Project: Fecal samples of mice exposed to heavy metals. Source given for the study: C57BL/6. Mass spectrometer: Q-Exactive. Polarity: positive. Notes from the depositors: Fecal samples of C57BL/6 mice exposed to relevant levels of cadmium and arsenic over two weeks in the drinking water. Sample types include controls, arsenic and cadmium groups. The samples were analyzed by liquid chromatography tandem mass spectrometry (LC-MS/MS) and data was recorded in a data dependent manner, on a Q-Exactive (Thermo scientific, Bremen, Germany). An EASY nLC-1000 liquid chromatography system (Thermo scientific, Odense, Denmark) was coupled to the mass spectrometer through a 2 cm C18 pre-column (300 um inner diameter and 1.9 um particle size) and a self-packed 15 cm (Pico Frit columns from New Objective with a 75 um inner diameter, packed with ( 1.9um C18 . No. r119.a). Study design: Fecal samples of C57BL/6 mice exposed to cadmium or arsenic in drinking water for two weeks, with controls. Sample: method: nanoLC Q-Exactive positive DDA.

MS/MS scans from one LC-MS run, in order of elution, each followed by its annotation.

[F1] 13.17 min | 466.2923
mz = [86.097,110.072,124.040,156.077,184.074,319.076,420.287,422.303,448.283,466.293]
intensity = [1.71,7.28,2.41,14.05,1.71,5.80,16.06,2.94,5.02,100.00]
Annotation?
Best formula C24H39N3O6 as [M+H]+; not identified further.
Assigned peaks: 86.097 C5H12N+; 110.072 C5H8N3+; 124.040 C6H6NO2+; 156.077 C6H10N3O2+; 184.074 C9H12O4+•; 420.287 C23H38N3O4+; 422.303 C23H40N3O4+; 448.283 C24H38N3O5+; 466.293 C24H40N3O6+ (precursor)

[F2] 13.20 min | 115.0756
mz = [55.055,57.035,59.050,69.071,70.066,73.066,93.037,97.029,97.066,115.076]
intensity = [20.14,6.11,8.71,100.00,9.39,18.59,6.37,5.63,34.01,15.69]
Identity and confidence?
Ion C6H11O2+, likely [M+H]+ of C6H10O2; structure open. Likely class: Lactones.
Assigned peaks: 55.055 C4H7+; 57.035 C3H5O+; 59.050 C3H7O+; 69.071 C5H9+; 73.066 C4H9O+; 97.066 C6H9O+; 115.076 C6H11O2+ (precursor)

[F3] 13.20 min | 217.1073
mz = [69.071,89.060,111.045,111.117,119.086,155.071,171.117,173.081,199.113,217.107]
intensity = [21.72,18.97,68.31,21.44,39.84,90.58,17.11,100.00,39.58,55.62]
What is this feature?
The ion is C10H17O5+.
Assigned peaks: 69.071 C5H9+; 89.060 C4H9O2+; 111.045 C6H7O2+; 111.117 C8H15+; 119.086 C9H11+; 155.071 C8H11O3+; 173.081 C8H13O4+; 217.107 C10H17O5+ (precursor)
Ranked candidates: Lactone G (AA-DEG), O=C1CCCCC(=O)OCCOCCO1 as [M+H]+: 0.30; bis(2-hydroxyethyl) hexanedioate, O=C(CCCCC(=O)OCCO)OCCO as [M+H-H2O]+: 0.10; 6-[2-(2-hydroxyethoxy)ethoxy]-6-oxohexanoic acid, O=C(O)CCCCC(=O)OCCOCCO as [M+H-H2O]+: 0.09; something else: 0.51

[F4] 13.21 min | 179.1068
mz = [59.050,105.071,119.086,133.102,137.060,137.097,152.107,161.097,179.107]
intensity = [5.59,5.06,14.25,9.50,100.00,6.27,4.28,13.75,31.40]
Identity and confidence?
The ion is C11H15O2+.
Assigned peaks: 59.050 C3H7O+; 105.071 C8H9+; 119.086 C9H11+; 133.102 C10H13+; 137.060 C8H9O2+; 137.097 C9H13O+; 161.097 C11H13O+; 179.107 C11H15O2+ (precursor)

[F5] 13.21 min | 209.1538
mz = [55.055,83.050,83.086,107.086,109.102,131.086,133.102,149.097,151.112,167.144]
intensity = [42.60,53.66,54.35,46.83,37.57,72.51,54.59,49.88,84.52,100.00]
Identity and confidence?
The ion is C13H21O2+.
Assigned peaks: 55.055 C4H7+; 83.050 C5H7O+; 83.086 C6H11+; 107.086 C8H11+; 109.102 C8H13+; 131.086 C10H11+; 133.102 C10H13+; 149.097 C10H13O+; 151.112 C10H15O+; 167.144 C11H19O+

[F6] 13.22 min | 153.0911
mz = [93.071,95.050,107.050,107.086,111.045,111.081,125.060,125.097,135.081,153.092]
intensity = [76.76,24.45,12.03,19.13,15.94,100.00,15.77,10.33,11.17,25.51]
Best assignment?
The ion is C9H13O2+.
Assigned peaks: 93.071 C7H9+; 95.050 C6H7O+; 107.050 C7H7O+; 107.086 C8H11+; 111.045 C6H7O2+; 111.081 C7H11O+; 125.060 C7H9O2+; 125.097 C8H13O+; 135.081 C9H11O+; 153.092 C9H13O2+ (precursor)

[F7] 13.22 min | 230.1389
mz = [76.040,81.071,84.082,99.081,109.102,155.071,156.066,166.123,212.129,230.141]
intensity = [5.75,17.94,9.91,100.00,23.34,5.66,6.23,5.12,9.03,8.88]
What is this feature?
Best ion formula, uncertain: C11H20NO4+.
Assigned peaks: 76.040 C2H6NO2+; 81.071 C6H9+; 84.082 C5H10N+; 99.081 C6H11O+; 109.102 C8H13+; 155.071 C8H11O3+; 156.066 C7H10NO3+; 166.123 C10H16NO+; 212.129 C11H18NO3+; 230.141 C11H20NO4+ (precursor)

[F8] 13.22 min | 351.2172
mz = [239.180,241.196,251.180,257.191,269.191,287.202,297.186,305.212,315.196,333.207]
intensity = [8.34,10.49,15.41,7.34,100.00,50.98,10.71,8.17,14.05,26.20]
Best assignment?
The ion is C20H31O5+.
Assigned peaks: 239.180 C18H23+; 241.196 C18H25+; 251.180 C19H23+; 257.191 C18H25O+; 269.191 C19H25O+; 287.202 C19H27O2+; 297.186 C20H25O2+; 305.212 C19H29O3+; 315.196 C20H27O3+; 333.207 C20H29O4+

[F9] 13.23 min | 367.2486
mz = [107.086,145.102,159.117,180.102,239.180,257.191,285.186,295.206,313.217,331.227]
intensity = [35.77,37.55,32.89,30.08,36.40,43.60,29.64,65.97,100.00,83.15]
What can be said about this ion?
Ion C21H35O5+, likely [M+H]+ of C21H34O5; structure open.
Assigned peaks: 107.086 C8H11+; 145.102 C11H13+; 159.117 C12H15+; 239.180 C18H23+; 257.191 C18H25O+; 285.186 C19H25O2+; 295.206 C21H27O+; 313.217 C21H29O2+; 331.227 C21H31O3+

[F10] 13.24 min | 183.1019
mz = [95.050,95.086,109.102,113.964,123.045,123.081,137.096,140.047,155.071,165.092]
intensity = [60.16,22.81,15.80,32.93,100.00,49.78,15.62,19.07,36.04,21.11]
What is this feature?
The ion is C10H15O3+.
Assigned peaks: 95.050 C6H7O+; 95.086 C7H11+; 109.102 C8H13+; 123.045 C7H7O2+; 123.081 C8H11O+; 137.096 C9H13O+; 140.047 C7H8O3+•; 155.071 C8H11O3+; 165.092 C10H13O2+

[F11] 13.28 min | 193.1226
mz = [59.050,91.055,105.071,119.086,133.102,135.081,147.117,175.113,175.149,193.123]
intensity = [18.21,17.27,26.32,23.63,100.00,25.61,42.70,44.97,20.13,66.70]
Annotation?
The ion is C12H17O2+.
Assigned peaks: 59.050 C3H7O+; 91.055 C7H7+; 105.071 C8H9+; 119.086 C9H11+; 133.102 C10H13+; 135.081 C9H11O+; 147.117 C11H15+; 175.113 C12H15O+; 193.123 C12H17O2+ (precursor)

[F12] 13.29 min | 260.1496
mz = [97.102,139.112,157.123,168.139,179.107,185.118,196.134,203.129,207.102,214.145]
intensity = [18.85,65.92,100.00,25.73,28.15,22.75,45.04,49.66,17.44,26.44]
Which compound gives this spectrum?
The ion is C12H22NO5+.
Assigned peaks: 97.102 C7H13+; 139.112 C9H15O+; 157.123 C9H17O2+; 168.139 C10H18NO+; 179.107 C11H15O2+; 185.118 C10H17O3+; 196.134 C11H18NO2+; 203.129 C10H19O4+; 207.102 C12H15O3+; 214.145 C11H20NO3+

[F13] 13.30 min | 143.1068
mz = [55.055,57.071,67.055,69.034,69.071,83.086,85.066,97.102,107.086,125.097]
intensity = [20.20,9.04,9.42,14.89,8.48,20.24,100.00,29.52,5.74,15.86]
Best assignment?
Ion C8H15O2+, likely [M+H]+ of C8H14O2; structure open.
Assigned peaks: 55.055 C4H7+; 57.071 C4H9+; 67.055 C5H7+; 69.034 C4H5O+; 69.071 C5H9+; 83.086 C6H11+; 85.066 C5H9O+; 97.102 C7H13+; 107.086 C8H11+; 125.097 C8H13O+

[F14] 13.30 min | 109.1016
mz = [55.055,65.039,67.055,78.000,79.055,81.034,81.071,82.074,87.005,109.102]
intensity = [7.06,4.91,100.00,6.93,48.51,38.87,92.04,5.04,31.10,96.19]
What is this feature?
The ion is C8H13+.
Assigned peaks: 55.055 C4H7+; 65.039 C5H5+; 67.055 C5H7+; 79.055 C6H7+; 81.071 C6H9+; 109.102 C8H13+ (precursor)

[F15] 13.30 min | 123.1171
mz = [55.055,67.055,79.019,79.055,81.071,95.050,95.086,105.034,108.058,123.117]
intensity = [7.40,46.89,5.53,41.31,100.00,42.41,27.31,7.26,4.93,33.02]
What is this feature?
The ion is C9H15+. Possibly formed in the source.
Assigned peaks: 55.055 C4H7+; 67.055 C5H7+; 79.055 C6H7+; 81.071 C6H9+; 95.086 C7H11+; 123.117 C9H15+ (precursor)

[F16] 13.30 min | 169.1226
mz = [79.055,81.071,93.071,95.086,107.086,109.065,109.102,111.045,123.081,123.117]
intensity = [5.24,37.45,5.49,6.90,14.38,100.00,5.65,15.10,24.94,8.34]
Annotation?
The ion is C10H17O2+.
Assigned peaks: 79.055 C6H7+; 81.071 C6H9+; 93.071 C7H9+; 95.086 C7H11+; 107.086 C8H11+; 109.065 C7H9O+; 109.102 C8H13+; 111.045 C6H7O2+; 123.081 C8H11O+; 123.117 C9H15+

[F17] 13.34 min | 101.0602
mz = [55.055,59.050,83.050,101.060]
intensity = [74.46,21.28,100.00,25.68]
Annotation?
Ion C5H9O2+, likely [M+H]+ of C5H8O2; structure open. Likely class: Lactones.
Assigned peaks: 55.055 C4H7+; 59.050 C3H7O+; 83.050 C5H7O+; 101.060 C5H9O2+ (precursor)
Ranked candidates for C5H8O2 [M+H]+: 5-valerolactone, O=C1CCCCO1: 0.47; pent-2-enoic acid, CCC=CC(=O)O: 0.09; 4-ethyloxetan-2-one, CCC1CC(=O)O1: 0.05; something else: 0.39

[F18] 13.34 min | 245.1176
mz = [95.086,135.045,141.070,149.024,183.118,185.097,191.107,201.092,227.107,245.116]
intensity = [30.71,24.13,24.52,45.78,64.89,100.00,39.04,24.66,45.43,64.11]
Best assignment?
No confident match or formula.

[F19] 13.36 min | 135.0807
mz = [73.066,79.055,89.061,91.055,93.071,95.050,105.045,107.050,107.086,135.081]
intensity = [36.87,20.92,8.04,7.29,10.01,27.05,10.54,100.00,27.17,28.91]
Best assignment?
The ion is C9H11O+.
Assigned peaks: 79.055 C6H7+; 91.055 C7H7+; 93.071 C7H9+; 95.050 C6H7O+; 107.050 C7H7O+; 107.086 C8H11+; 135.081 C9H11O+ (precursor)

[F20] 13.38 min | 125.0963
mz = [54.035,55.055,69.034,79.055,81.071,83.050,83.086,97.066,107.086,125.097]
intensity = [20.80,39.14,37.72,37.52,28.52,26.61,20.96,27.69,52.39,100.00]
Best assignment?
The ion is C8H13O+.
Assigned peaks: 55.055 C4H7+; 69.034 C4H5O+; 79.055 C6H7+; 81.071 C6H9+; 83.050 C5H7O+; 83.086 C6H11+; 97.066 C6H9O+; 107.086 C8H11+; 125.097 C8H13O+ (precursor)

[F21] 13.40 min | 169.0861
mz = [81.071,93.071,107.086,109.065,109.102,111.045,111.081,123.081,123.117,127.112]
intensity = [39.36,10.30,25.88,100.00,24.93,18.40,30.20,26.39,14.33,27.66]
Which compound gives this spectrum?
Ion C9H13O3+, likely [M+H]+ of C9H12O3; structure open.
Assigned peaks: 81.071 C6H9+; 93.071 C7H9+; 107.086 C8H11+; 109.065 C7H9O+; 111.045 C6H7O2+; 111.081 C7H11O+; 123.081 C8H11O+

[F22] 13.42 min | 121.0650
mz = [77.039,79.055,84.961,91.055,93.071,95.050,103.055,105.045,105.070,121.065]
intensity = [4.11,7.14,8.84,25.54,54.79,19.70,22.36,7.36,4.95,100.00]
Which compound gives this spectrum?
The ion is C8H9O+.
Assigned peaks: 77.039 C6H5+; 79.055 C6H7+; 91.055 C7H7+; 93.071 C7H9+; 95.050 C6H7O+; 103.055 C8H7+; 121.065 C8H9O+ (precursor)

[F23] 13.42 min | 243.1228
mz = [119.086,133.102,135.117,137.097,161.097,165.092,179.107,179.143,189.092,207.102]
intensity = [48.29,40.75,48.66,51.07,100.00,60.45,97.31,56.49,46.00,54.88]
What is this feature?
The ion is C12H19O5+.
Assigned peaks: 119.086 C9H11+; 133.102 C10H13+; 135.117 C10H15+; 137.097 C9H13O+; 161.097 C11H13O+; 165.092 C10H13O2+; 179.107 C11H15O2+; 189.092 C12H13O2+; 207.102 C12H15O3+

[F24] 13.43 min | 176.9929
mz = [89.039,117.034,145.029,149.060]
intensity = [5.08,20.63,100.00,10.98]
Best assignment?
No annotation.

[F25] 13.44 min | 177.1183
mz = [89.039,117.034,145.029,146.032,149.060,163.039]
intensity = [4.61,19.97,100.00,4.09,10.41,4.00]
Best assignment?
Not annotated.

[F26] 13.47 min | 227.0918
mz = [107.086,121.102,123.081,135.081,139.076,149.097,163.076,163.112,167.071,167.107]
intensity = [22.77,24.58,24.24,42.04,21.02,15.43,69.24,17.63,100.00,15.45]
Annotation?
Ion C11H15O5+, likely [M+H]+ of C11H14O5; structure open.
Assigned peaks: 107.086 C8H11+; 121.102 C9H13+; 123.081 C8H11O+; 135.081 C9H11O+; 139.076 C8H11O2+; 149.097 C10H13O+; 163.076 C10H11O2+; 167.071 C9H11O3+
Ranked candidates for C11H14O5 [M+H]+: O=C1CC2CCCC3CC4OOC23C(O1)O4: 0.28; 3-(3-methylfuran-2,5-diyl)-dipropionic acid, Cc1cc(CCC(=O)O)oc1CCC(=O)O: 0.04; something else: 0.68

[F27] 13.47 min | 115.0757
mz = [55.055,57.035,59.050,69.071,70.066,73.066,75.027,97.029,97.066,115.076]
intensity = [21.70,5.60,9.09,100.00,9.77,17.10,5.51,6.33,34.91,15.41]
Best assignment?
Ion C6H11O2+, likely [M+H]+ of C6H10O2; structure open.
Assigned peaks: 55.055 C4H7+; 57.035 C3H5O+; 59.050 C3H7O+; 69.071 C5H9+; 73.066 C4H9O+; 97.066 C6H9O+; 115.076 C6H11O2+ (precursor)

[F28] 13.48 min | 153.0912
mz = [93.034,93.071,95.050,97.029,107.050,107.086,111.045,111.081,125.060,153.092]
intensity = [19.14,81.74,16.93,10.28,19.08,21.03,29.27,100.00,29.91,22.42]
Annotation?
The ion is C9H13O2+.
Assigned peaks: 93.034 C6H5O+; 93.071 C7H9+; 95.050 C6H7O+; 97.029 C5H5O2+; 107.050 C7H7O+; 107.086 C8H11+; 111.045 C6H7O2+; 111.081 C7H11O+; 125.060 C7H9O2+; 153.092 C9H13O2+ (precursor)

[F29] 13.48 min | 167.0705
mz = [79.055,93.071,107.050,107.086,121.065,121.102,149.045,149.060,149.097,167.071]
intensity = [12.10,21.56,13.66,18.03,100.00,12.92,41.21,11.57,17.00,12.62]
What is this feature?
The ion is C9H11O3+. Possibly formed in the source.
Assigned peaks: 79.055 C6H7+; 93.071 C7H9+; 107.050 C7H7O+; 121.065 C8H9O+; 149.060 C9H9O2+; 167.071 C9H11O3+ (precursor)

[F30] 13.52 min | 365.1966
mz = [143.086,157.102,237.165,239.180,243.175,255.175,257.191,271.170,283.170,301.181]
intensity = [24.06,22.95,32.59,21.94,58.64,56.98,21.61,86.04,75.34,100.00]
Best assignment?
Ion C20H29O6+, likely [M+H]+ of C20H28O6; structure open.
Assigned peaks: 143.086 C11H11+; 157.102 C12H13+; 237.165 C18H21+; 239.180 C18H23+; 243.175 C17H23O+; 255.175 C18H23O+; 257.191 C18H25O+; 271.170 C18H23O2+; 283.170 C19H23O2+; 301.181 C19H25O3+
Ranked candidates for C20H28O6 [M+H]+: gibberellin A44 diacid, C=C1CC23CC1(O)CCC2C1(CO)CCCC(C)(C(=O)O)C1C3C(=O)O: 0.14; something else: 0.86

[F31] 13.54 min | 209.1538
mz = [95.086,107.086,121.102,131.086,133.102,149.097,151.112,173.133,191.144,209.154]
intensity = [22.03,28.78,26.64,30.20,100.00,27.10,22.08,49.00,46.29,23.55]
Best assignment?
The ion is C13H21O2+.
Assigned peaks: 95.086 C7H11+; 107.086 C8H11+; 121.102 C9H13+; 131.086 C10H11+; 133.102 C10H13+; 149.097 C10H13O+; 151.112 C10H15O+; 173.133 C13H17+; 191.144 C13H19O+; 209.154 C13H21O2+ (precursor)

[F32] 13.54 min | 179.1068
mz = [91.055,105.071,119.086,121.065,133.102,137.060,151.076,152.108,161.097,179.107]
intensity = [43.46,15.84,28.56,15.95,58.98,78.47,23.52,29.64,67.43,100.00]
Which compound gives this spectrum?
The ion is C11H15O2+. Possibly formed in the source.
Assigned peaks: 91.055 C7H7+; 105.071 C8H9+; 119.086 C9H11+; 121.065 C8H9O+; 133.102 C10H13+; 137.060 C8H9O2+; 151.076 C9H11O2+; 161.097 C11H13O+; 179.107 C11H15O2+ (precursor)

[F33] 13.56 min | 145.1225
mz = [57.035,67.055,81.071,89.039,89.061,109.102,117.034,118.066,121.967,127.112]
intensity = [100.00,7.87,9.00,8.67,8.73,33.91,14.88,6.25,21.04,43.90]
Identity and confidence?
Ion C8H17O2+, likely [M+H]+ of C8H16O2; structure open.
Assigned peaks: 57.035 C3H5O+; 67.055 C5H7+; 81.071 C6H9+; 109.102 C8H13+; 127.112 C8H15O+
Ranked candidates for C8H16O2 [M+H]+: 6-hydroxy-6-methylheptan-3-one, CCC(=O)CCC(C)(C)O: 0.11; something else: 0.89

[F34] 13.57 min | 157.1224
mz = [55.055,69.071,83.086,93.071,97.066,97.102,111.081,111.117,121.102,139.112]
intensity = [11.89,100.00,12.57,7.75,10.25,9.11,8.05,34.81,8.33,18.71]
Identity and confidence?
Ion C9H17O2+, likely [M+H]+ of C9H16O2; structure open.
Assigned peaks: 55.055 C4H7+; 69.071 C5H9+; 83.086 C6H11+; 93.071 C7H9+; 97.066 C6H9O+; 97.102 C7H13+; 111.081 C7H11O+; 111.117 C8H15+; 121.102 C9H13+; 139.112 C9H15O+
Ranked candidates for C9H16O2 [M+H]+: Delta-nonalactone, CCCCC1CCCC(=O)O1: 0.05; 5-butan-2-yl-3-methyloxolan-2-one, CCC(C)C1CC(C)C(=O)O1: 0.04; 3-methyl-6-propyloxan-2-one, CCCC1CCC(C)C(=O)O1: 0.04; 7-ethyl-3-methyloxepan-2-one, CCC1CCCC(C)C(=O)O1: 0.04; something else: 0.83

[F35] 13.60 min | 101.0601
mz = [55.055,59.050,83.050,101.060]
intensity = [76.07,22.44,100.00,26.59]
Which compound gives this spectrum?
Ion C5H9O2+, likely [M+H]+ of C5H8O2; structure open.
Assigned peaks: 55.055 C4H7+; 59.050 C3H7O+; 83.050 C5H7O+; 101.060 C5H9O2+ (precursor)
Ranked candidates for C5H8O2 [M+H]+: 5-valerolactone, O=C1CCCCO1: 0.24; pent-2-enoic acid, CCC=CC(=O)O: 0.09; 4-ethyloxetan-2-one, CCC1CC(=O)O1: 0.05; something else: 0.62

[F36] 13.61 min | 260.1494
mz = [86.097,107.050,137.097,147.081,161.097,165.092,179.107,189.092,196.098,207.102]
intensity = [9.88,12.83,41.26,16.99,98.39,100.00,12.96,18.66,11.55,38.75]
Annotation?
Ion C12H22NO5+, likely [M+NH4]+ of C12H18O5; structure open.
Assigned peaks: 107.050 C7H7O+; 137.097 C9H13O+; 147.081 C10H11O+; 161.097 C11H13O+; 165.092 C10H13O2+; 179.107 C11H15O2+; 189.092 C12H13O2+; 196.098 C10H14NO3+; 207.102 C12H15O3+

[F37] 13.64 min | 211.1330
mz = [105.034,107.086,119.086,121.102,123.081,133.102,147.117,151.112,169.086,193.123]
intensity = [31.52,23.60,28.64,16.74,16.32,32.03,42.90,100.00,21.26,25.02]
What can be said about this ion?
The ion is C12H19O3+.
Assigned peaks: 105.034 C7H5O+; 107.086 C8H11+; 119.086 C9H11+; 121.102 C9H13+; 123.081 C8H11O+; 133.102 C10H13+; 147.117 C11H15+; 151.112 C10H15O+; 169.086 C9H13O3+; 193.123 C12H17O2+

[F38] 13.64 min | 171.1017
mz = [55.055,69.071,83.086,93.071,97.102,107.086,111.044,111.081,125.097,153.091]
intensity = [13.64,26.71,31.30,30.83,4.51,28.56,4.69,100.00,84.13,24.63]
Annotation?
The ion is C9H15O3+.
Assigned peaks: 55.055 C4H7+; 69.071 C5H9+; 83.086 C6H11+; 93.071 C7H9+; 97.102 C7H13+; 107.086 C8H11+; 111.044 C6H7O2+; 111.081 C7H11O+; 125.097 C8H13O+; 153.091 C9H13O2+
